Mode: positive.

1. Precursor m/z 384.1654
'215.108': 190 C14H15O2+
'229.123': 173 C15H17O2+
'243.102': 203 C15H15O3+
'257.118': 297 C16H17O3+
'259.133': 166 C16H19O3+
'261.112': 171 C15H17O4+
'275.128': 305 C16H19O4+
'285.113': 302 C17H17O4+
'285.149': 241
'289.108': 167 C16H17O5+
'303.123': 650 C17H19O5+
'303.160': 265
'313.107': 165 C18H17O5+
'313.144': 198
'321.134': 478 C17H21O6+
'331.118': 533 C18H19O6+
'331.155': 420
'349.129': 999 C18H21O7+
'349.166': 441
'367.140': 772 C18H23O8+
'367.177': 223
'384.165': 186 C18H26NO8+ (precursor)
-> The ion is C18H26NO8+. Eluted at 270 s.

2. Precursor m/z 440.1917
'253.124': 170
'285.112': 186
'295.133': 203 C19H19O3+
'297.149': 169 C19H21O3+
'299.128': 226 C18H19O4+
'313.144': 286 C19H21O4+
'323.128': 200 C20H19O4+
'331.118': 166 C18H19O6+
'341.139': 435 C20H21O5+
'345.135': 225 C19H21O6+
'359.112': 229
'359.149': 639 C20H23O6+
'363.145': 170 C19H23O7+
'369.133': 243 C21H21O6+
'377.123': 231 C19H21O8+
'377.161': 338 C20H25O7+
'387.105': 191
'387.145': 689 C21H23O7+
'405.116': 377
'405.155': 999 C21H25O8+
'423.124': 241
'423.167': 575
-> Ion C21H30NO9+, likely [M+NH4]+ of C21H26O9; structure open. Eluted at 270 s.

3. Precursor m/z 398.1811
'229.122': 163 C15H17O2+
'243.138': 165 C16H19O2+
'253.123': 149 C17H17O2+
'257.117': 183 C16H17O3+
'271.133': 301 C17H19O3+
'275.128': 137 C16H19O4+
'289.144': 206 C17H21O4+
'299.128': 382 C18H19O4+
'303.123': 186 C17H19O5+
'317.102': 138 C17H17O6+
'317.139': 584 C18H21O5+
'327.123': 226 C19H19O5+
'335.112': 159 C17H19O7+
'335.149': 386 C18H23O6+
'345.134': 622 C19H21O6+
'345.171': 212
'363.106': 227
'363.144': 999 C19H23O7+
'363.182': 171
'381.117': 132
'381.155': 711 C19H25O8+
'398.182': 181 C19H28NO8+ (precursor)
-> Ion C19H28NO8+, likely [M+NH4]+ of C19H24O8; structure open. Eluted at 274 s.

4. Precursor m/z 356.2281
'87.044': 99 C4H7O2+
'89.060': 74 C4H9O2+
'103.039': 999 C4H7O3+
'107.070': 45 C4H11O3+
'113.060': 45 C6H9O2+
'117.055': 105 C5H9O3+
'119.070': 75 C5H11O3+
'147.065': 262 C6H11O4+
'205.107': 67
'275.128': 67
'293.139': 50
'303.123': 70
'321.134': 125
'339.145': 87
-> Ion C15H34NO8+, likely [M+NH4]+ of C15H30O8; structure open. Eluted at 273 s.

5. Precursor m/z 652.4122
'87.044': 163 C4H7O2+
'89.060': 999 C4H9O2+
'131.071': 41 C6H11O3+
'133.086': 621 C6H13O3+
'177.112': 139 C8H17O4+
-> [M+NH4]+ of C28H58O15. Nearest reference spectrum HO-PEG14-OH, OCCOCCOCCOCCOCCOCCOCCOCCOCCOCCOCCOCCOCCOCCO; the fit is partial, so an isomer is as likely. Eluted at 270 s.

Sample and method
Source given for the study: Ocean Environmental Samples
Instrument: Q Exactive
Run details: method: Q Exactive
Project: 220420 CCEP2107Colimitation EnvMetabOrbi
Keywords: Ocean
